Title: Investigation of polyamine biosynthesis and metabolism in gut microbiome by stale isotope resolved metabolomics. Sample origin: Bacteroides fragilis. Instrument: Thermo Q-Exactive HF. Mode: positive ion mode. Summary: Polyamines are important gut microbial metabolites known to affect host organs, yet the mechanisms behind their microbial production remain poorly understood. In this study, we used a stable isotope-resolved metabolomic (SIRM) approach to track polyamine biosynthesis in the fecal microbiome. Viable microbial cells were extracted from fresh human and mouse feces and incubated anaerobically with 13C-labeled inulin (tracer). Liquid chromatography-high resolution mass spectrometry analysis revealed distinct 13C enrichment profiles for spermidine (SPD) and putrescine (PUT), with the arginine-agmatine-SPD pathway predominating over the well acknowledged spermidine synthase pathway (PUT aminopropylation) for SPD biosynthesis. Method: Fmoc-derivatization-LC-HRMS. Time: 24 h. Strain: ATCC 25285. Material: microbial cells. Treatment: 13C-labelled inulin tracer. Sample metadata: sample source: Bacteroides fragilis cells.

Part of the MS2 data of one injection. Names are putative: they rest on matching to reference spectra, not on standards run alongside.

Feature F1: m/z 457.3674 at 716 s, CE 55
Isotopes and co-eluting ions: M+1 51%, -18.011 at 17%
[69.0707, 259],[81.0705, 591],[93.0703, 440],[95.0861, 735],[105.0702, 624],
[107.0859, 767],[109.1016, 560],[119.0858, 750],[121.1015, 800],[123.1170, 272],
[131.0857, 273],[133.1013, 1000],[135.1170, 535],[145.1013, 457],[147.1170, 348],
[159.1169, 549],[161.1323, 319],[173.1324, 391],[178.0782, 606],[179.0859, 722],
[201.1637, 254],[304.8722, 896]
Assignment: Composition C30H49O3+; not identified further. Likely class: Prenol lipids. (p = 1.00).
Assigned peaks: 69.0707 C5H9+; 81.0705 C6H9+; 93.0703 C7H9+; 95.0861 C7H11+; 105.0702 C8H9+; 107.0859 C8H11+; 109.1016 C8H13+; 119.0858 C9H11+; 121.1015 C9H13+; 123.1170 C9H15+; 131.0857 C10H11+; 133.1013 C10H13+; 135.1170 C10H15+; 145.1013 C11H13+; 147.1170 C11H15+; 159.1169 C12H15+; 161.1323 C12H17+; 173.1324 C13H17+; 178.0782 C14H10+•; 179.0859 C14H11+

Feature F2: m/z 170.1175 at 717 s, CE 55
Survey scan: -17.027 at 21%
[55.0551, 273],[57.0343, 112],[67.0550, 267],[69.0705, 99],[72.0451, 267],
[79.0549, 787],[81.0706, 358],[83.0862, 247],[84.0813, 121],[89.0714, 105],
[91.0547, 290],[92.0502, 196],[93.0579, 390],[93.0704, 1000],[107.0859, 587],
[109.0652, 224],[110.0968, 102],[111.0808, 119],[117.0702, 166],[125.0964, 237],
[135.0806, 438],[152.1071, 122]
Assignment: Composition C9H16NO2+; not identified further. (p = 1.00).
Assigned peaks: 55.0551 C4H7+; 57.0343 C3H5O+; 67.0550 C5H7+; 69.0705 C5H9+; 72.0451 C3H6NO+ loss of C6H10O; 79.0549 C6H7+ loss of C3H9NO2; 81.0706 C6H9+ loss of C3H7NO2; 83.0862 C6H11+ loss of C3H5NO2; 84.0813 C5H10N+ loss of C4H6O2; 91.0547 C7H7+ loss of C2H9NO2; 92.0502 C6H6N+ loss of C3H10O2; 93.0579 C6H7N+•; 93.0704 C7H9+ loss of C2H7NO2; 107.0859 C8H11+ loss of CH5NO2; 109.0652 C7H9O+ loss of C2H7NO; 110.0968 C7H12N+ loss of C2H4O2; 111.0808 C7H11O+ loss of C2H5NO; 117.0702 C9H9+ loss of 2 H2O + NH3; 125.0964 C8H13O+ loss of CH3NO; 135.0806 C9H11O+ loss of H2O + NH3; 152.1071 C9H14NO+ loss of H2O

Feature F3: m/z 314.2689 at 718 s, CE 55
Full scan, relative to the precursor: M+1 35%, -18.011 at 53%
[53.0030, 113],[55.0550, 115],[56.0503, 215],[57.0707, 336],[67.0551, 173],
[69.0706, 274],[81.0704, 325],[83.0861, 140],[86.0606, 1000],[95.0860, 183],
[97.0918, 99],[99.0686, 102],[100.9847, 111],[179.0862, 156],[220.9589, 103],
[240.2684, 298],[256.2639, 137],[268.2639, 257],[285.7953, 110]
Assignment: Composition C18H36NO3+; not identified further. (p = 0.99).
Assigned peaks: 53.0030 C3HO+; 55.0550 C4H7+; 56.0503 C3H6N+; 57.0707 C4H9+; 67.0551 C5H7+; 69.0706 C5H9+; 81.0704 C6H9+; 83.0861 C6H11+; 86.0606 C4H8NO+; 95.0860 C7H11+; 256.2639 C16H34NO+ loss of C2H2O2; 268.2639 C17H34NO+ loss of CH2O2

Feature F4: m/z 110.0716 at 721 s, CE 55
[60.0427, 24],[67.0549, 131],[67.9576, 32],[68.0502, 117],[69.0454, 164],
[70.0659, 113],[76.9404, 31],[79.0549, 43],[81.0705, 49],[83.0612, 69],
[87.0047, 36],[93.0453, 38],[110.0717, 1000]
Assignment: Composition C5H8N3+; not identified further. (p = 1.00).
Assigned peaks: 68.0502 C4H6N+ loss of CH2N2; 69.0454 C3H5N2+ loss of C2H3N; 70.0659 C4H8N+ loss of CN2; 83.0612 C4H7N2+ loss of HCN; 93.0453 C5H5N2+ loss of NH3; 110.0717 precursor

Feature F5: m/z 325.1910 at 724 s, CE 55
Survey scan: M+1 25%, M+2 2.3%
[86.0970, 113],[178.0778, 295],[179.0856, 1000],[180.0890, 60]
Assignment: Composition C20H25N2O2+; not identified further. Likely class: Fluorenes. (p = 1.00).
Assigned peaks: 86.0970 C5H12N+; 178.0778 C14H10+•; 179.0856 C14H11+

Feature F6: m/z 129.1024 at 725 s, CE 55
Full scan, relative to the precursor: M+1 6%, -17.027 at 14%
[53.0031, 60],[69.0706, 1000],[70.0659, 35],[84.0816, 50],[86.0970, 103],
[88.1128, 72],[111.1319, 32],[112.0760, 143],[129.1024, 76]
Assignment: Composition C6H13N2O+; not identified further. (p = 1.00).
Assigned peaks: 53.0031 C3HO+ loss of C3H12N2; 69.0706 C5H9+ loss of CH4N2O; 84.0816 C5H10N+ loss of CH3NO; 86.0970 C5H12N+ loss of HNCO; 112.0760 C6H10NO+ loss of NH3; 129.1024 precursor

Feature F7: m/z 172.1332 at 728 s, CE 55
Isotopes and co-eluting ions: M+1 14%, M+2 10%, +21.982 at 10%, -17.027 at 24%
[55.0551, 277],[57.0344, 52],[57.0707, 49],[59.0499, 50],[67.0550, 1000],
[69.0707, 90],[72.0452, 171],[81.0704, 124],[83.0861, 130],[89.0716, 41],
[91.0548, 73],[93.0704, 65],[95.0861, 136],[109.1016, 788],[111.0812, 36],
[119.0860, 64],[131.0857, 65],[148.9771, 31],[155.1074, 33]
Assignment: Composition C9H18NO2+; not identified further. (p = 0.99).
Assigned peaks: 55.0551 C4H7+; 57.0344 C3H5O+; 57.0707 C4H9+; 59.0499 C3H7O+; 67.0550 C5H7+; 69.0707 C5H9+; 72.0452 C3H6NO+; 81.0704 C6H9+ loss of C3H9NO2; 83.0861 C6H11+ loss of C3H7NO2; 91.0548 C7H7+ loss of C2H11NO2; 93.0704 C7H9+ loss of C2H9NO2; 95.0861 C7H11+ loss of C2H7NO2; 109.1016 C8H13+ loss of CH5NO2; 119.0860 C9H11+ loss of 2 H2O + NH3
Possible structures for C9H17NO2 [M+H]+ (probability): 12% 9-oxononanamide, NC(=O)CCCCCCCC=O; 4% gabapentin, NCC1(CC(=O)O)CCCCC1; 84% none of these

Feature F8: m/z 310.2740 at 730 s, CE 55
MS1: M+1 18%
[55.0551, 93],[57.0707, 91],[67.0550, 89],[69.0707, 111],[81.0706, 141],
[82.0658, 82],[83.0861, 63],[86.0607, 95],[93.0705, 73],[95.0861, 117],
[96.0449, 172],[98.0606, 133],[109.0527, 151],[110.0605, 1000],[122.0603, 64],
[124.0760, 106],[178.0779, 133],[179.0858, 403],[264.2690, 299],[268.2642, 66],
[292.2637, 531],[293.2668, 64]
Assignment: Composition C19H36NO2+; not identified further. (p = 0.98).
Assigned peaks: 55.0551 C4H7+; 57.0707 C4H9+; 67.0550 C5H7+; 69.0707 C5H9+; 81.0706 C6H9+; 82.0658 C5H8N+; 83.0861 C6H11+; 86.0607 C4H8NO+; 93.0705 C7H9+; 95.0861 C7H11+; 96.0449 C5H6NO+; 98.0606 C5H8NO+; 109.0527 C6H7NO+•; 110.0605 C6H8NO+; 122.0603 C7H8NO+; 124.0760 C7H10NO+; 264.2690 C18H34N+ loss of CH2O2; 268.2642 C17H34NO+ loss of C2H2O

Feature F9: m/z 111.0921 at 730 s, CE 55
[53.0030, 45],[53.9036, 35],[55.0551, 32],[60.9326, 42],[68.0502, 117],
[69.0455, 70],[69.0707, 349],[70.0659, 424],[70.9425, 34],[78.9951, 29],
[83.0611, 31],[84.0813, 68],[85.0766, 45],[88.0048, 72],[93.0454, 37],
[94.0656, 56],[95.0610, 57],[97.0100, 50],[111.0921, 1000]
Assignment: Composition C6H11N2+; not identified further. (p = 0.96).
Assigned peaks: 55.0551 C4H7+ loss of C2H4N2; 68.0502 C4H6N+ loss of C2H5N; 69.0455 C3H5N2+ loss of C3H6; 69.0707 C5H9+ loss of CH2N2; 70.0659 C4H8N+ loss of C2H3N; 83.0611 C4H7N2+ loss of C2H4; 84.0813 C5H10N+ loss of HCN; 85.0766 C4H9N2+ loss of C2H2; 94.0656 C6H8N+ loss of NH3; 95.0610 C5H7N2+ loss of CH4; 111.0921 precursor

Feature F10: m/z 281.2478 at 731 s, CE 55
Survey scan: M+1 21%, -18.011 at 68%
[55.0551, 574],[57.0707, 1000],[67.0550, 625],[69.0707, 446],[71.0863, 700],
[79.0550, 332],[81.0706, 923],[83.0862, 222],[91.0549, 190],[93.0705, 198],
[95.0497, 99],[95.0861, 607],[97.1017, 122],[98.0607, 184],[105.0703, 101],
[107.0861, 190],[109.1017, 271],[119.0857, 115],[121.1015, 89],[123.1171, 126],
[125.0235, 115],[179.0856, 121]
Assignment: Composition C18H33O2+; not identified further. Likely class: Fatty Acyls. (p = 1.00).
Assigned peaks: 55.0551 C4H7+; 57.0707 C4H9+; 67.0550 C5H7+; 69.0707 C5H9+; 71.0863 C5H11+; 79.0550 C6H7+; 81.0706 C6H9+; 83.0862 C6H11+; 91.0549 C7H7+; 93.0705 C7H9+; 95.0497 C6H7O+; 95.0861 C7H11+; 97.1017 C7H13+; 105.0703 C8H9+; 107.0861 C8H11+; 109.1017 C8H13+; 119.0857 C9H11+; 121.1015 C9H13+; 123.1171 C9H15+
Possible structures for C18H34O3 [M+H-H2O]+ (probability): 30% 10-Oxooctadecanoic acid, CCCCCCCCC(=O)CCCCCCCCC(=O)O; 3% FA 18:1+1O, CCCCCCCCC1OC1CCCCCCCC(=O)O; 67% none of these

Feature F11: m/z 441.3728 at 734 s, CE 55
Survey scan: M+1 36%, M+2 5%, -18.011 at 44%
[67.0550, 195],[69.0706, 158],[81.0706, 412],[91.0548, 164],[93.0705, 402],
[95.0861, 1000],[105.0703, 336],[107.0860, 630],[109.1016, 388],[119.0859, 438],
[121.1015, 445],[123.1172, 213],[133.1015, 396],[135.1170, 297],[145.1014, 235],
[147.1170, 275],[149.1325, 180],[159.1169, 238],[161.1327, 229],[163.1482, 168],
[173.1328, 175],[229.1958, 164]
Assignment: Composition C30H49O2+; not identified further. Likely class: Prenol lipids. (p = 1.00).
Assigned peaks: 67.0550 C5H7+; 69.0706 C5H9+; 81.0706 C6H9+; 91.0548 C7H7+; 93.0705 C7H9+; 95.0861 C7H11+; 105.0703 C8H9+; 107.0860 C8H11+; 109.1016 C8H13+; 119.0859 C9H11+; 121.1015 C9H13+; 123.1172 C9H15+; 133.1015 C10H13+; 135.1170 C10H15+; 145.1014 C11H13+; 147.1170 C11H15+; 149.1325 C11H17+; 159.1169 C12H15+; 161.1327 C12H17+; 163.1482 C12H19+; 173.1328 C13H17+; 229.1958 C17H25+
Possible structures for C30H48O2 [M+H]+ (probability): 8% allobetulone, CC1(C)CCC23CCC4(C)C(CCC5C6(C)CCC(=O)C(C)(C)C6CCC54C)C2C1OC3; 4% Betulinaldehyde, C=C(C)C1CCC2(C=O)CCC3(C)C(CCC4C5(C)CCC(O)C(C)(C)C5CCC43C)C12; 4% CC1(C)CCC23CCC4(C)C(CCC5C6(C)C(=O)CCC(C)(C)C6CCC54C)C2C1OC3; 3% C=C(C=O)C1CCC2(C)CCC3(C)C(CCC4C5(C)CCC(O)C(C)(C)C5CCC43C)C12; 81% none of these

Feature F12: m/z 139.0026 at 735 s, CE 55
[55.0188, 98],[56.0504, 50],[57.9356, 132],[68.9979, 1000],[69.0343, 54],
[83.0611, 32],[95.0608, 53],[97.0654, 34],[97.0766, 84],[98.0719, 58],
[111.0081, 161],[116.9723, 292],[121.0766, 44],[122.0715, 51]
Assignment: Composition C6H3O4+; not identified further. (p = 0.99).
Assigned peaks: 55.0188 C3H3O+ loss of C3O3; 68.9979 C3HO2+ loss of C3H2O2; 111.0081 C5H3O3+ loss of CO

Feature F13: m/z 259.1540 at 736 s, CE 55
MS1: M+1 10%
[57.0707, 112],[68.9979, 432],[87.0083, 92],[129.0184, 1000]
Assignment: C13H23O5+; most likely C13H22O5 as [M+H]+. No structure assigned. (p = 0.97).
Assigned peaks: 57.0707 C4H9+; 68.9979 C3HO2+; 87.0083 C3H3O3+; 129.0184 C5H5O4+
Possible structures for C13H22O5 [M+H]+ (probability): 9% dibutyl 3-oxopentanedioate, CCCCOC(=O)CC(=O)CC(=O)OCCCC; 5% dibutyl 2-acetylpropanedioate, CCCCOC(=O)C(C(C)=O)C(=O)OCCCC; 3% ditert-butyl 3-oxopentanedioate, CC(C)(C)OC(=O)CC(=O)CC(=O)OC(C)(C)C; 83% none of these

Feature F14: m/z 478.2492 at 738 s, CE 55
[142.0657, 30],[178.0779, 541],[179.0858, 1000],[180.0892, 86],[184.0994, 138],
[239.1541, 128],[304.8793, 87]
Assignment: Not annotated.

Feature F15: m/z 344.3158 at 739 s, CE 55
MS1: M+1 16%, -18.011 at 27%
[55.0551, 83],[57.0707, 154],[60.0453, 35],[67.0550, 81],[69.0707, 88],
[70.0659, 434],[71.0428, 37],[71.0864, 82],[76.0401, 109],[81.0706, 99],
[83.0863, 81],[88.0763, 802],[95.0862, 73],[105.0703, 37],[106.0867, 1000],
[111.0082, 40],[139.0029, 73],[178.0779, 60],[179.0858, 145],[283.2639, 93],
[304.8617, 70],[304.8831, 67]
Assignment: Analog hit: Palmitoylethanolamide | CCCCCCCCCCCCCCCC(=O)NCCO | [M+H]+ | delta +44.0262 | +C2H4O. That gives C20H41NO3 ([M+H]+). The link is tentative.
Assigned peaks: 55.0551 C4H7+; 57.0707 C4H9+; 67.0550 C5H7+; 69.0707 C5H9+; 71.0864 C5H11+; 81.0706 C6H9+; 83.0863 C6H11+; 88.0763 C4H10NO+; 95.0862 C7H11+; 106.0867 C4H12NO2+; 283.2639 C18H35O2+ loss of C2H7NO

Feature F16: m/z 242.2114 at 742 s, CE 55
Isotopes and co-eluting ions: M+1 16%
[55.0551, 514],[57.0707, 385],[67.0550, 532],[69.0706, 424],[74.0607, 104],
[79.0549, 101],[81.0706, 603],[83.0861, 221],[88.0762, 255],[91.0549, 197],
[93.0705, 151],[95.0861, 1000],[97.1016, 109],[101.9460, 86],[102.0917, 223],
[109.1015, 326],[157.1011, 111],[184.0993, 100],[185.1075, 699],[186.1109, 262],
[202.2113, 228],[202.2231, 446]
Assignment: Composition C14H28NO2+; not identified further. (p = 0.99).
Assigned peaks: 55.0551 C4H7+; 57.0707 C4H9+; 67.0550 C5H7+; 69.0706 C5H9+; 79.0549 C6H7+; 81.0706 C6H9+; 83.0861 C6H11+; 91.0549 C7H7+; 93.0705 C7H9+; 95.0861 C7H11+; 97.1016 C7H13+; 109.1015 C8H13+

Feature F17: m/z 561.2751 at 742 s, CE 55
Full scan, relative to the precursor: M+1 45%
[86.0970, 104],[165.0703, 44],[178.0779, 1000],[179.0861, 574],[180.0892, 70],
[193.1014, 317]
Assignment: Not annotated.

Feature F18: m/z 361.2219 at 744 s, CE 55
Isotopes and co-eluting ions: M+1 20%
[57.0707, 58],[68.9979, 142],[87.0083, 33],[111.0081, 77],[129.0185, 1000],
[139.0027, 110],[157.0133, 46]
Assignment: Level 2: Tributyl citrate | C18H32O7 | [M+H]+ | CCCCOC(=O)CC(O)(CC(=O)OCCCC)C(=O)OCCCC. Class: Carboxylic acids and derivatives.
Assigned peaks: 57.0707 C4H9+; 68.9979 C3HO2+; 87.0083 C3H3O3+; 111.0081 C5H3O3+; 129.0185 C5H5O4+; 157.0133 C6H5O5+

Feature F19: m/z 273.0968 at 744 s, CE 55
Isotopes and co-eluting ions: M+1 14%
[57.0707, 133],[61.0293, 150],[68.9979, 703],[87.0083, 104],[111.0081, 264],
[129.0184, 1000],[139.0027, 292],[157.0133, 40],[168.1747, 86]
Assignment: Composition C12H17O7+; not identified further. Likely class: Carboxylic acids and derivatives. (p = 0.99).
Assigned peaks: 57.0707 C4H9+; 61.0293 C2H5O2+; 68.9979 C3HO2+; 87.0083 C3H3O3+; 111.0081 C5H3O3+; 129.0184 C5H5O4+; 157.0133 C6H5O5+

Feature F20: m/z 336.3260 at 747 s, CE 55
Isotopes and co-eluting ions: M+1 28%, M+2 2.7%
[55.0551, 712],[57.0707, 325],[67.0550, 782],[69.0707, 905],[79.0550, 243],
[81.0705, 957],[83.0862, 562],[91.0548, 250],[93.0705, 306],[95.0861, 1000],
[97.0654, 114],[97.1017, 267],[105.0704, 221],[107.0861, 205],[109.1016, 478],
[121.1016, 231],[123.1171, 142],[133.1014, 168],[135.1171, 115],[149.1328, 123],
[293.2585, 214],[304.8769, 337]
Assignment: Composition C22H42NO+; not identified further. (p = 0.99).
Assigned peaks: 55.0551 C4H7+; 57.0707 C4H9+; 67.0550 C5H7+; 69.0707 C5H9+; 79.0550 C6H7+; 81.0705 C6H9+; 83.0862 C6H11+; 91.0548 C7H7+; 93.0705 C7H9+; 95.0861 C7H11+; 97.0654 C6H9O+; 97.1017 C7H13+; 105.0704 C8H9+; 107.0861 C8H11+; 109.1016 C8H13+; 121.1016 C9H13+; 123.1171 C9H15+; 133.1014 C10H13+; 135.1171 C10H15+; 149.1328 C11H17+

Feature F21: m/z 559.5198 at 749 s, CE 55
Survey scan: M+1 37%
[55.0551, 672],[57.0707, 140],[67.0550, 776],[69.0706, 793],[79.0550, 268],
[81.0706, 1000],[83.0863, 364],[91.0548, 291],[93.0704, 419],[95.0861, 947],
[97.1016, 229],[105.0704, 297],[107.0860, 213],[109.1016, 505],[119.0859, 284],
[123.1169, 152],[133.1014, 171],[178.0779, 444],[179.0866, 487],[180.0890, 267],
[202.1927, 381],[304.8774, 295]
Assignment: Composition C36H67N2O2+; not identified further. (p = 0.95).
Assigned peaks: 55.0551 C4H7+; 57.0707 C4H9+; 67.0550 C5H7+; 69.0706 C5H9+; 79.0550 C6H7+; 81.0706 C6H9+; 83.0863 C6H11+; 91.0548 C7H7+; 93.0704 C7H9+; 95.0861 C7H11+; 97.1016 C7H13+; 105.0704 C8H9+; 107.0860 C8H11+; 109.1016 C8H13+; 119.0859 C9H11+; 123.1169 C9H15+; 133.1014 C10H13+; 179.0866 C14H11+

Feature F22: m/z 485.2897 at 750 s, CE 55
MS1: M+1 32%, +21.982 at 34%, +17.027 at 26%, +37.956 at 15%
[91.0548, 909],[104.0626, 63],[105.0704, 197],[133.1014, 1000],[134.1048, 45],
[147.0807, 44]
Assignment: C29H40O6, [M+H]+: C1(C(O)CO)OC(c2ccc(CCC)cc2)OC2C(CCC)OC(c3ccc(CCC)cc3)OC12 or an isomer (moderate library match).
Assigned peaks: 91.0548 C7H7+; 105.0704 C8H9+; 133.1014 C10H13+; 147.0807 C10H11O+

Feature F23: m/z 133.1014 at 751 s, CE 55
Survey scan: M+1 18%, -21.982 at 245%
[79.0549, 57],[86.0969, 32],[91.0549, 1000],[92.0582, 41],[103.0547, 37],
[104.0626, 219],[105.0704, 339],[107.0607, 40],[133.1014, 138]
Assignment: Composition C10H13+; not identified further. (p = 0.99).
Assigned peaks: 79.0549 C6H7+ loss of C4H6; 91.0549 C7H7+ loss of C3H6; 104.0626 C8H8+•; 105.0704 C8H9+ loss of C2H4; 133.1014 precursor

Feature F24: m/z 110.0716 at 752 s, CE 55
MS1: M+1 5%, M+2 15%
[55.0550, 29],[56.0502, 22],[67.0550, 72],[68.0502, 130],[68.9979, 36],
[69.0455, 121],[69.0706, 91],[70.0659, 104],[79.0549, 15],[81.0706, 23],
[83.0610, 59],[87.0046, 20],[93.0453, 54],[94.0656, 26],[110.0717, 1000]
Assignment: Composition C5H8N3+; not identified further. (p = 1.00).
Assigned peaks: 55.0550 C4H7+ loss of CHN3; 56.0502 C3H6N+ loss of C2H2N2; 68.0502 C4H6N+ loss of CH2N2; 69.0455 C3H5N2+ loss of C2H3N; 70.0659 C4H8N+ loss of CN2; 83.0610 C4H7N2+ loss of HCN; 93.0453 C5H5N2+ loss of NH3; 110.0717 precursor

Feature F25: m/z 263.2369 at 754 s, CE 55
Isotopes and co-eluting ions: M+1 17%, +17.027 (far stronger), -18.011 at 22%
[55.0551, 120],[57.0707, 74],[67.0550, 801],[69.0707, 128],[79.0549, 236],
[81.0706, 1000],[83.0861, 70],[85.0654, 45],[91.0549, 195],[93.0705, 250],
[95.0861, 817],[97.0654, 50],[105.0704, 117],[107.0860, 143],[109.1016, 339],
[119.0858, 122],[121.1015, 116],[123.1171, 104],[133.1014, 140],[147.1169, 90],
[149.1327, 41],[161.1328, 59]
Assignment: Composition C18H31O+; not identified further. Likely class: Fatty Acyls. (p = 1.00).
Assigned peaks: 55.0551 C4H7+; 57.0707 C4H9+; 67.0550 C5H7+; 69.0707 C5H9+; 79.0549 C6H7+; 81.0706 C6H9+; 83.0861 C6H11+; 85.0654 C5H9O+; 91.0549 C7H7+; 93.0705 C7H9+; 95.0861 C7H11+; 97.0654 C6H9O+; 105.0704 C8H9+; 107.0860 C8H11+; 109.1016 C8H13+; 119.0858 C9H11+; 121.1015 C9H13+; 123.1171 C9H15+; 133.1014 C10H13+; 147.1169 C11H15+; 149.1327 C11H17+; 161.1328 C12H17+
